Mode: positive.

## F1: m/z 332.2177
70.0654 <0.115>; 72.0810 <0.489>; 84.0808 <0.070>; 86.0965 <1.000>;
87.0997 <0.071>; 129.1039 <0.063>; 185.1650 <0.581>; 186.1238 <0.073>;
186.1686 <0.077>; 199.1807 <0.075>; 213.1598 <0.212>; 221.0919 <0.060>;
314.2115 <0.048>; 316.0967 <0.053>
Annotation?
C15H30N3O5+; most likely C15H29N3O5 as [M+H]+. No structure assigned. RT = 55 s.
Peak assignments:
70.0654 = C4H8N+
72.0810 = C4H10N+
84.0808 = C5H10N+
86.0965 = C5H12N+
185.1650 = C10H21N2O+ loss of C5H9NO4
186.1238 = C8H16N3O2+ loss of C7H14O3
199.1807 = C11H23N2O+ loss of C4H7NO4
213.1598 = C11H21N2O2+ loss of C4H9NO3
Candidates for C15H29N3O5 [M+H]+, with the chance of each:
9% Leu-Val-Thr, CC(C)CC(N)C(=O)NC(C(=O)NC(C(=O)O)C(C)O)C(C)C
3% Ile-Val-Thr, CCC(C)C(N)C(=O)NC(C(=O)NC(C(=O)O)C(C)O)C(C)C
88% something else

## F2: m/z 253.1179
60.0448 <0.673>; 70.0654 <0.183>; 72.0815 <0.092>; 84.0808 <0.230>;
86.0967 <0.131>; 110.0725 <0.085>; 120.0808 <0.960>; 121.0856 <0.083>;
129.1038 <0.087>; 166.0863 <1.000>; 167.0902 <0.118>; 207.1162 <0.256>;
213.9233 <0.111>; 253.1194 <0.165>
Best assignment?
[M+H]+, C12H16N2O4, C(=O)(O)C(Cc1ccccc1)NC(=O)C(N)CO, Ser-phe [level 2]. Compound class: Carboxylic acids and derivatives. RT = 56 s.
Peak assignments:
60.0448 = C2H6NO+ loss of C10H11NO3
70.0654 = C4H8N+ loss of C8H9NO4
72.0815 = C4H10N+ loss of C8H7NO4
84.0808 = C5H10N+ loss of C7H7NO4
86.0967 = C5H12N+ loss of C7H5NO4
120.0808 = C8H10N+ phenylalanine immonium
166.0863 = C9H12NO2+ loss of C3H5NO2
253.1194 = C12H17N2O4+ precursor

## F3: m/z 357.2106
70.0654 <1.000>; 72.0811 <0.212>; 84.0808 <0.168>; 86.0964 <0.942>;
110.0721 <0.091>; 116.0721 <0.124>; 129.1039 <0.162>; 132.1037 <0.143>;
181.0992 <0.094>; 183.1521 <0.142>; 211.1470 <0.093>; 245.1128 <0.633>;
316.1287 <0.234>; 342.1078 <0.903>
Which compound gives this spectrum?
C16H29N4O5+; most likely C16H28N4O5 as [M+H]+. No structure assigned. RT = 60 s.
Peak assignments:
70.0654 = C4H8N+
72.0811 = C4H10N+
84.0808 = C5H10N+
86.0964 = C5H12N+
110.0721 = C5H8N3+
245.1128 = C10H17N2O5+ loss of C6H12N2

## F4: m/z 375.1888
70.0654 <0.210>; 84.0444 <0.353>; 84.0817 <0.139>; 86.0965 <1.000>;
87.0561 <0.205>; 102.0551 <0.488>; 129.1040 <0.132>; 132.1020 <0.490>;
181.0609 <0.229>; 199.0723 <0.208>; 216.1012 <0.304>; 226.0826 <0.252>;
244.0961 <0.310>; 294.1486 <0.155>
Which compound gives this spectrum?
C15H27N4O7+; most likely C15H26N4O7 as [M+H]+. No structure assigned. RT = 61 s.
Peak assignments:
70.0654 = C4H8N+
84.0444 = C4H6NO+
84.0817 = C5H10N+
86.0965 = C5H12N+
87.0561 = C3H7N2O+
102.0551 = C4H8NO2+
132.1020 = C6H14NO2+
181.0609 = C8H9N2O3+ loss of C7H18N2O4
199.0723 = C8H11N2O4+ loss of C7H16N2O3
216.1012 = C13H14NO2+ loss of C2H13N3O5
226.0826 = C9H12N3O4+ loss of C6H15NO3
244.0961 = C14H14NO3+ loss of CH13N3O4
Candidates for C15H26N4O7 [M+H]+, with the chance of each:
9% Asn-Glu-Ile, CCC(C)C(NC(=O)C(CCC(=O)O)NC(=O)C(N)CC(N)=O)C(=O)O
6% Asn-Glu-Leu, CC(C)CC(NC(=O)C(CCC(=O)O)NC(=O)C(N)CC(N)=O)C(=O)O
85% something else

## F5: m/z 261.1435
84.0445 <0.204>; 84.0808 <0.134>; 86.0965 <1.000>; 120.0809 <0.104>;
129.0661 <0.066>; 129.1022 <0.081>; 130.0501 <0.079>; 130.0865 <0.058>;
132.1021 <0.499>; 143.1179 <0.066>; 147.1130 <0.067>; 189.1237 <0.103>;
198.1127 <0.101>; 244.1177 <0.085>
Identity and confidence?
[M+H]+ of C11H20N2O5. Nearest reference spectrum gamma-Glutamylleucine, CC(C)CC(N=C(O)CCC(N)C(=O)O)C(=O)O; the fit is partial, so an isomer is as likely. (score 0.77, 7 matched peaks). RT = 61 s.
Peak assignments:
84.0445 = C4H6NO+ loss of C7H15NO4
86.0965 = C5H12N+ loss of C6H9NO5
130.0501 = C5H8NO3+ loss of C6H13NO2
132.1021 = C6H14NO2+ loss of C5H7NO3
198.1127 = C10H16NO3+ loss of CH5NO2
244.1177 = C11H18NO5+ loss of NH3

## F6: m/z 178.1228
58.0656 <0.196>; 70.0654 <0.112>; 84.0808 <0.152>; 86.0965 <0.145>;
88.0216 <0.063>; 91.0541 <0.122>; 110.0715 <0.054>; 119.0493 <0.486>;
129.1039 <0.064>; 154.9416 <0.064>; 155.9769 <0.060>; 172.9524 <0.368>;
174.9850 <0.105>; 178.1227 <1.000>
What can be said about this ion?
Composition C11H16NO+; not identified further. Class: Benzene and substituted derivatives. RT = 62 s.
Peak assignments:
58.0656 = C3H8N+ loss of C8H8O
70.0654 = C4H8N+ loss of C7H8O
84.0808 = C5H10N+ loss of C6H6O
86.0965 = C5H12N+ loss of C6H4O
91.0541 = C7H7+ loss of C4H9NO
119.0493 = C8H7O+ loss of C3H9N
178.1227 = C11H16NO+ precursor
Candidates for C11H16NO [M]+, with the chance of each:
28% (2-formylphenyl)methyl-trimethylazanium, C[N+](C)(C)Cc1ccccc1C=O
22% (3-formylphenyl)methyl-trimethylazanium, C[N+](C)(C)Cc1cccc(C=O)c1
10% trimethyl(phenacyl)azanium, C[N+](C)(C)CC(=O)c1ccccc1
40% something else

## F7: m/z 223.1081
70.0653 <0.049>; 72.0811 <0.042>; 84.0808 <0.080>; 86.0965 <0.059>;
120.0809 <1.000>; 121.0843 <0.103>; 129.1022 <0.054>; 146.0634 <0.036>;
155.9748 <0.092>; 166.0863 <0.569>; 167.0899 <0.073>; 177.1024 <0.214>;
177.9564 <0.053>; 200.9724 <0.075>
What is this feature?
Neutral formula C11H14N2O3 ([M+H]+); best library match Glycyl-L-phenylalanine, SMILES NCC(=O)NC(Cc1ccccc1)C(=O)O. RT = 63 s.
Peak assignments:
70.0653 = C4H8N+ loss of C7H7NO3
72.0811 = C4H10N+ loss of C7H5NO3
84.0808 = C5H10N+ loss of C6H5NO3
86.0965 = C5H12N+ loss of C6H3NO3
120.0809 = C8H10N+ phenylalanine immonium
166.0863 = C9H12NO2+ loss of C2H3NO
177.1024 = C10H13N2O+ loss of CH2O2

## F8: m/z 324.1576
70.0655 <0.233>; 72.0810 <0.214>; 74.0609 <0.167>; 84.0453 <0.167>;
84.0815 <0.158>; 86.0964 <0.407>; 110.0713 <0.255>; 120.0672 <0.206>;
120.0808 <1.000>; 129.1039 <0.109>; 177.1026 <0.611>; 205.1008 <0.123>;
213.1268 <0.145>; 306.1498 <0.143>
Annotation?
C15H22N3O5+; most likely C15H21N3O5 as [M+H]+. No structure assigned. RT = 64 s.
Peak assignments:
70.0655 = C4H8N+
72.0810 = C4H10N+
74.0609 = C3H8NO+
84.0453 = C4H6NO+
84.0815 = C5H10N+
86.0964 = C5H12N+
110.0713 = C5H8N3+
120.0672 = C7H8N2+•
120.0808 = C8H10N+
177.1026 = C10H13N2O+ loss of C5H9NO4
213.1268 = C13H15N3+•
Candidates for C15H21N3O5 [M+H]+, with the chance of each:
30% Gly-Phe-Thr, CC(O)C(NC(=O)C(Cc1ccccc1)NC(=O)CN)C(=O)O
70% something else

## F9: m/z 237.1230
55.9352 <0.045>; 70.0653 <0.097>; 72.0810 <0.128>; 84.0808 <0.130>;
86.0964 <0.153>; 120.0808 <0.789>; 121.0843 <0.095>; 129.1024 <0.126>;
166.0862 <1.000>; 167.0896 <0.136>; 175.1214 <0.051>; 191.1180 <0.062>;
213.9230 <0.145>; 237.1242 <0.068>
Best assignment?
C12H17N2O3+; most likely C12H16N2O3 as [M+H]+. No structure assigned. Class: Carboxylic acids and derivatives. RT = 67 s.
Peak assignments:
70.0653 = C4H8N+ loss of C8H9NO3
72.0810 = C4H10N+ loss of C8H7NO3
84.0808 = C5H10N+ loss of C7H7NO3
86.0964 = C5H12N+ loss of C7H5NO3
120.0808 = C8H10N+ loss of C4H7NO3
129.1024 = C6H13N2O+ loss of C6H4O2
166.0862 = C9H12NO2+ loss of C3H5NO
191.1180 = C11H15N2O+ loss of CH2O2
237.1242 = C12H17N2O3+ precursor
Candidates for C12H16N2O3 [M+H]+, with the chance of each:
26% Ala-phe, CC(N)C(=O)NC(Cc1ccccc1)C(=O)O
5% beta-Ala-Phe, NCCC(=O)NC(Cc1ccccc1)C(=O)O
3% 2-[[2-(methylamino)acetyl]amino]-3-phenylpropanoic acid, CNCC(=O)NC(Cc1ccccc1)C(=O)O (in silico)
66% something else

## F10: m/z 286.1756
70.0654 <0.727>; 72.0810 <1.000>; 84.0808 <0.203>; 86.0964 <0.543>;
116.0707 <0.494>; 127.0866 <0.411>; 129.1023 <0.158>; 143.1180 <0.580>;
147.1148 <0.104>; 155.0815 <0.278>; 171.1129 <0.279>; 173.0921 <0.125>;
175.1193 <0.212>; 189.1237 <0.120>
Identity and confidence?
C13H24N3O4+; most likely C13H23N3O4 as [M+H]+. No structure assigned. Class: Carboxylic acids and derivatives. RT = 69 s.
Peak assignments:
70.0654 = C4H8N+
72.0810 = C4H10N+
84.0808 = C5H10N+
86.0964 = C5H12N+
116.0707 = C5H10NO2+ loss of C8H14N2O2
127.0866 = C6H11N2O+ loss of C7H13NO3
129.1023 = C6H13N2O+ loss of C7H11NO3
143.1180 = C7H15N2O+ loss of C6H9NO3
155.0815 = C7H11N2O2+ loss of C6H13NO2
171.1129 = C8H15N2O2+ loss of C5H9NO2
173.0921 = C7H13N2O3+ loss of C6H11NO
189.1237 = C8H17N2O3+ loss of C5H7NO

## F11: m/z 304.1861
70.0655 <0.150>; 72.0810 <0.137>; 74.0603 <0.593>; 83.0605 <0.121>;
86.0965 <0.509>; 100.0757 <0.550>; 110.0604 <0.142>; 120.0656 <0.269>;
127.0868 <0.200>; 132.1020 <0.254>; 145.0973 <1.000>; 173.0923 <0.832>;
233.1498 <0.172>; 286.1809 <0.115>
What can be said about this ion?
C13H26N3O5+; most likely C13H25N3O5 as [M+H]+. No structure assigned. Class: Polypeptides. RT = 70 s.
Peak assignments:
70.0655 = C4H8N+
72.0810 = C4H10N+
74.0603 = C3H8NO+
83.0605 = C4H7N2+
86.0965 = C5H12N+
100.0757 = C5H10NO+
110.0604 = C6H8NO+ loss of C7H18N2O4
120.0656 = C4H10NO3+ loss of C9H16N2O2
127.0868 = C6H11N2O+ loss of C7H15NO4
132.1020 = C6H14NO2+ loss of C7H12N2O3
145.0973 = C6H13N2O2+ loss of C7H13NO3
173.0923 = C7H13N2O3+ loss of C6H13NO2
233.1498 = C10H21N2O4+ loss of C3H5NO
Candidates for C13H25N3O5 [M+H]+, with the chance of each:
10% Ala-Thr-Leu, CC(C)CC(NC(=O)C(NC(=O)C(C)N)C(C)O)C(=O)O
6% Thr-Ala-Leu, CC(C)CC(NC(=O)C(C)NC(=O)C(N)C(C)O)C(=O)O
4% Ala-Thr-Ile, CCC(C)C(NC(=O)C(NC(=O)C(C)N)C(C)O)C(=O)O
80% something else

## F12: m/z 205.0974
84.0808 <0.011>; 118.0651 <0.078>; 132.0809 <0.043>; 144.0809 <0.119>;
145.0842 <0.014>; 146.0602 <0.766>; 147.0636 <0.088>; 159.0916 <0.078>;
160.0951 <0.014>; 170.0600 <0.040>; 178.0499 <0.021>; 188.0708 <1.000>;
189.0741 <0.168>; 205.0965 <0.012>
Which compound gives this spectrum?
[M+H]+, C11H12N2O2, NC(Cc1c[nH]c2ccccc12)C(=O)O, Tryptophan [level 2] Alternative with the same formula: O=C(O)CNCc1c[nH]c2ccccc12. Belongs to Indoles and derivatives. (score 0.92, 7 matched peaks). RT = 74 s.
Peak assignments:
118.0651 = C8H8N+ loss of C3H5NO2
132.0809 = C9H10N+ loss of C2H3NO2
144.0809 = C10H10N+ loss of CH3NO2
146.0602 = C9H8NO+ loss of C2H5NO
159.0916 = C10H11N2+ loss of CH2O2
170.0600 = C11H8NO+ loss of H2O + NH3
188.0708 = C11H10NO2+ loss of NH3
205.0965 = C11H13N2O2+ precursor

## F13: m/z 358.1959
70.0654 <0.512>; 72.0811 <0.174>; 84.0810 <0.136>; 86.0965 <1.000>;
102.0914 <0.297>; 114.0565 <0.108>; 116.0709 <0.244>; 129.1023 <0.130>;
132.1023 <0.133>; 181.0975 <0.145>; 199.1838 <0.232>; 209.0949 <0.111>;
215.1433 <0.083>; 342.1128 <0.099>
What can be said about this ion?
C16H28N3O6+; most likely C16H27N3O6 as [M+H]+. No structure assigned. Class: Carboxylic acids and derivatives. RT = 75 s.
Peak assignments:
70.0654 = C4H8N+
72.0811 = C4H10N+
84.0810 = C5H10N+
86.0965 = C5H12N+
102.0914 = C5H12NO+
116.0709 = C5H10NO2+
129.1023 = C6H13N2O+
132.1023 = C6H14NO2+
181.0975 = C9H13N2O2+ loss of C7H15NO4
215.1433 = C15H19O+ loss of CH9N3O5
Candidates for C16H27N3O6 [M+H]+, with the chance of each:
12% Pro-Glu-Ile, CCC(C)C(NC(=O)C(CCC(=O)O)NC(=O)C1CCCN1)C(=O)O
3% Glu-Ile-Pro, CCC(C)C(NC(=O)C(N)CCC(=O)O)C(=O)N1CCCC1C(=O)O
85% something else

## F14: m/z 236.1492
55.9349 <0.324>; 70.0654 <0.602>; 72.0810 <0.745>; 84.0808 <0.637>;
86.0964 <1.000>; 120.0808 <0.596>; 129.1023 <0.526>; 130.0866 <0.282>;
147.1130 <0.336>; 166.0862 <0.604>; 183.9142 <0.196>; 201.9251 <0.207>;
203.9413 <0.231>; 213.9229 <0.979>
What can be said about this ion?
Composition C10H22NO5+; not identified further. This ion alone may not settle the call. RT = 75 s.
Peak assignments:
70.0654 = C4H8N+ loss of C6H14O5
72.0810 = C4H10N+ loss of C6H12O5
84.0808 = C5H10N+ loss of C5H12O5
86.0964 = C5H12N+ loss of C5H10O5
120.0808 = C8H10N+ loss of C2H12O5
130.0866 = C6H12NO2+ loss of C4H10O3
166.0862 = C9H12NO2+ loss of CH10O3

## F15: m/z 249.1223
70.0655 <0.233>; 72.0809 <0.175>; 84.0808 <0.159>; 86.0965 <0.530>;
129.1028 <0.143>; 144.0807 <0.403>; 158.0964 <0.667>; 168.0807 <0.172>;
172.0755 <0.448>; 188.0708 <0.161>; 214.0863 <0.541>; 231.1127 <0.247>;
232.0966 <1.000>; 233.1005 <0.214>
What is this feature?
Composition C13H17N2O3+; not identified further. RT = 82 s.
Peak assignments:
70.0655 = C4H8N+ loss of C9H9NO3
72.0809 = C4H10N+ loss of C9H7NO3
84.0808 = C5H10N+ loss of C8H7NO3
86.0965 = C5H12N+ loss of C8H5NO3
129.1028 = C6H13N2O+ loss of C7H4O2
144.0807 = C10H10N+ loss of C3H7NO3
158.0964 = C11H12N+ loss of C2H5NO3
168.0807 = C12H10N+ loss of CH7NO3
172.0755 = C11H10NO+ loss of C2H7NO2
188.0708 = C11H10NO2+ loss of C2H7NO
214.0863 = C13H12NO2+ loss of H2O + NH3
231.1127 = C13H15N2O2+ loss of H2O
232.0966 = C13H14NO3+ loss of NH3
Candidates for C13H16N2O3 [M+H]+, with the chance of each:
20% 2-amino-3-[2-(2-hydroxyethyl)-1H-indol-3-yl]propanoic acid, NC(Cc1c(CCO)[nH]c2ccccc12)C(=O)O
80% something else

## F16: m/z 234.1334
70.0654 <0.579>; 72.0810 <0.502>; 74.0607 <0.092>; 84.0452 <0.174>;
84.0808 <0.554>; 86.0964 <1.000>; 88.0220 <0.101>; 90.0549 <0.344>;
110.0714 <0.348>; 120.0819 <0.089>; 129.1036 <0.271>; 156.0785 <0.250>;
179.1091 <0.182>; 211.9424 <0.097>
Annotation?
C10H20NO5+; most likely C10H19NO5 as [M+H]+. No structure assigned. Class: Carboxylic acids and derivatives. RT = 83 s.
Peak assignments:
70.0654 = C4H8N+ loss of C6H12O5
72.0810 = C4H10N+ loss of C6H10O5
74.0607 = C3H8NO+ loss of C7H12O4
84.0452 = C4H6NO+ loss of C6H14O4
84.0808 = C5H10N+ loss of C5H10O5
86.0964 = C5H12N+ loss of C5H8O5
90.0549 = C3H8NO2+ loss of C7H12O3

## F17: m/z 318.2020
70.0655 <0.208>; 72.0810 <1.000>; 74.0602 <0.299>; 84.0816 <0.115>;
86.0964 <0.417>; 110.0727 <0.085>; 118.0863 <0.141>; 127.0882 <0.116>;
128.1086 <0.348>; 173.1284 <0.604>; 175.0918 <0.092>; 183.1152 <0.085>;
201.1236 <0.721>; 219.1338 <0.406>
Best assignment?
C14H28N3O5+; most likely C14H27N3O5 as [M+H]+. No structure assigned. RT = 84 s.
Peak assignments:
70.0655 = C4H8N+
72.0810 = C4H10N+
74.0602 = C3H8NO+
84.0816 = C5H10N+
86.0964 = C5H12N+
118.0863 = C5H12NO2+
173.1284 = C8H17N2O2+ loss of C6H11NO3
201.1236 = C9H17N2O3+ loss of C5H11NO2
219.1338 = C9H19N2O4+ loss of C5H9NO
Candidates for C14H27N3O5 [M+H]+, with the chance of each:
49% Val-Thr-Val, CC(C)C(N)C(=O)NC(C(=O)NC(C(=O)O)C(C)C)C(C)O
51% something else

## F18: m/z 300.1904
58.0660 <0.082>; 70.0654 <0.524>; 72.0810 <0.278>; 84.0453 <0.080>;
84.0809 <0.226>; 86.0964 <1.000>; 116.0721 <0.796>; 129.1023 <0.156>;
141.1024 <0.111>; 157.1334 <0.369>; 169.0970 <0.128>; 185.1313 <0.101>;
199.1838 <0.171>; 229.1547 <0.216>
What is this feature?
C14H26N3O4+; most likely C14H25N3O4 as [M+H]+. No structure assigned. Class: Carboxylic acids and derivatives. RT = 86 s.
Peak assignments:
58.0660 = C3H8N+
70.0654 = C4H8N+
72.0810 = C4H10N+
84.0453 = C4H6NO+
84.0809 = C5H10N+
86.0964 = C5H12N+
129.1023 = C6H13N2O+ loss of C8H13NO3
141.1024 = C7H13N2O+ loss of C7H13NO3
157.1334 = C8H17N2O+ loss of C6H9NO3
169.0970 = C8H13N2O2+ loss of C6H13NO2
229.1547 = C11H21N2O3+ loss of C3H5NO
Candidates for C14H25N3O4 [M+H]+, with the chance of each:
50% Ala-Ile-Pro, CCC(C)C(NC(=O)C(C)N)C(=O)N1CCCC1C(=O)O
4% Ala-Leu-Pro, CC(C)CC(NC(=O)C(C)N)C(=O)N1CCCC1C(=O)O
3% Leu-Ala-Pro, CC(C)CC(N)C(=O)NC(C)C(=O)N1CCCC1C(=O)O
43% something else

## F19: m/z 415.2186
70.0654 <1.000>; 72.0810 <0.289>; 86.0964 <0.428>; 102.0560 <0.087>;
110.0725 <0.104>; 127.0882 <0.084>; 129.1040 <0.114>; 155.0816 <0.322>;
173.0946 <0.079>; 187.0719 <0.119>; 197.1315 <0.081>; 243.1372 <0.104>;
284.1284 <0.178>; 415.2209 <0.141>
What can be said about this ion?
C18H31N4O7+; most likely C18H30N4O7 as [M+H]+. No structure assigned. Class: Polypeptides. RT = 87 s.
Peak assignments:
70.0654 = C4H8N+
72.0810 = C4H10N+
86.0964 = C5H12N+
155.0816 = C7H11N2O2+
187.0719 = C7H11N2O4+
197.1315 = C15H17+
243.1372 = C16H19O2+ loss of C2H12N4O5
284.1284 = C17H18NO3+ loss of CH13N3O4
415.2209 = C18H31N4O7+ precursor
Candidates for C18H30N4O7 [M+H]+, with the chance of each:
10% CCC(C)C(NC(=O)C(CCC(=O)O)NC(=O)CNC(=O)C1CCCN1)C(=O)O (in silico)
9% CC(C)CC(NC(=O)C(CCC(=O)O)NC(=O)CNC(=O)C1CCCN1)C(=O)O (in silico)
81% something else

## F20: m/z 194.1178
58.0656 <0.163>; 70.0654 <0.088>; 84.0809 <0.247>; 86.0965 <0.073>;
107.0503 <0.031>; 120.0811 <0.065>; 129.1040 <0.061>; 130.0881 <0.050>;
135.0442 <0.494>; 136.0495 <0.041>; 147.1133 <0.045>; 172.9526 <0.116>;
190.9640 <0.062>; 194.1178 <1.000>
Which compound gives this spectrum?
Composition C11H16NO2+; not identified further. RT = 87 s.
Peak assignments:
58.0656 = C3H8N+ loss of C8H8O2
70.0654 = C4H8N+ loss of C7H8O2
84.0809 = C5H10N+ loss of C6H6O2
86.0965 = C5H12N+ loss of C6H4O2
120.0811 = C8H10N+ loss of C3H6O2
135.0442 = C8H7O2+ loss of C3H9N
194.1178 = C11H16NO2+ precursor

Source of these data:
Sample origin: Mus musculus
MS platform: Q-Exactive
Preparation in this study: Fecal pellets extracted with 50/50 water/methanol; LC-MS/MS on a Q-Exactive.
Sample: cage: 10; setting: In chamber; genotype: LDLR knockout; time: collection 4; latitude and longitude as deposited: 32.84 N, 117.26 W; material: feces; extract: 50/50 water/methanol; medium: high-fat diet; treatment: intermittent hypoxia (IHH); dose: 4 weeks
Data set: Mouse Fecal Metabolites
MassIVE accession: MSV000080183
